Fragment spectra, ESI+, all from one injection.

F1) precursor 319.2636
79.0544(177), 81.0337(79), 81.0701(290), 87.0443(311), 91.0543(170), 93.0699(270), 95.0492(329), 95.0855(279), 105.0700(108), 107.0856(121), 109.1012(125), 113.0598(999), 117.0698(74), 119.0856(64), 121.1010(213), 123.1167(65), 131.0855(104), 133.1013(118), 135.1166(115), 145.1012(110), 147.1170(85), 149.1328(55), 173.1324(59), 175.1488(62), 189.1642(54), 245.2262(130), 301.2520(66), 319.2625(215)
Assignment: Ion formula C21H35O2+; adduct and structure open. (p = 1.00). Retention time: 643 s.
Peak assignments: 319.2625: C21H35O2+ precursor | 301.2520: C21H33O+ (loss of H2O) | 245.2262: C18H29+ (loss of C3H6O2) | 189.1642: C14H21+ | 175.1488: C13H19+ | 173.1324: C13H17+ | 149.1328: C11H17+ | 147.1170: C11H15+ | 145.1012: C11H13+ | 135.1166: C10H15+ | 133.1013: C10H13+ | 131.0855: C10H11+ | 123.1167: C9H15+ | 119.0856: C9H11+ | 117.0698: C9H9+ | 113.0598: C6H9O2+ | 109.1012: C8H13+ | 107.0856: C8H11+ | 105.0700: C8H9+ | 95.0855: C7H11+ | 95.0492: C6H7O+ | 93.0699: C7H9+ | 91.0543: C7H7+ | 87.0443: C4H7O2+ | 81.0701: C6H9+ | 81.0337: C5H5O+ | 79.0544: C6H7+

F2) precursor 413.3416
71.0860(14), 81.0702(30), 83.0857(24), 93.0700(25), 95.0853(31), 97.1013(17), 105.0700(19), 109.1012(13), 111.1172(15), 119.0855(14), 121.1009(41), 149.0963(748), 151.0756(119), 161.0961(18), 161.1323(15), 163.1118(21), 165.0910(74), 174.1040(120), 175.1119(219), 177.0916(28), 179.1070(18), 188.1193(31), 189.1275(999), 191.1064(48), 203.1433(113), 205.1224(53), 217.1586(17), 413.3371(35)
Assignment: Ion formula probably C28H45O2+. This ion alone may not settle the call. (p = 0.52). Retention time: 643 s.
Peak assignments: 413.3371: C28H45O2+ precursor | 205.1224: C13H17O2+ | 203.1433: C14H19O+ | 191.1064: C12H15O2+ | 189.1275: C13H17O+ | 175.1119: C12H15O+ | 174.1040: C12H14O+• | 165.0910: C10H13O2+ | 151.0756: C9H11O2+ | 149.0963: C10H13O+

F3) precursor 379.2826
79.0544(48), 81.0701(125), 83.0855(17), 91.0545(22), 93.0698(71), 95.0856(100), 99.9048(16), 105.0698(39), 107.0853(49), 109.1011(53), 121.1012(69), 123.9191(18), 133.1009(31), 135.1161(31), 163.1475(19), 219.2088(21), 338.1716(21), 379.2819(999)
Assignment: [M+Na]+ of MG 18:1, C21H40O4. This ion alone may not settle the call. (p = 0.91). Retention time: 645 s.
Peak assignments: 379.2819: C21H40NaO4+ precursor | 163.1475: C12H19+ | 135.1161: C10H15+ | 133.1009: C10H13+ | 109.1011: C8H13+ | 107.0853: C8H11+ | 105.0698: C8H9+ | 95.0856: C7H11+ | 93.0698: C7H9+ | 91.0545: C7H7+ | 83.0855: C6H11+ | 81.0701: C6H9+ | 79.0544: C6H7+

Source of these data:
Listed for the study as a whole: Homo sapiens, Solanum lycopersicum
MS platform: Q Exactive
Sample metadata: material: mixture of extracts; extract: 70/30 methanol/water, SPE; group: mixture percent fecal 1_fecal 2_tomato_serum: 50_0_50_0; method: C18-polar chromatography, positive mode, Q Exactive
Project: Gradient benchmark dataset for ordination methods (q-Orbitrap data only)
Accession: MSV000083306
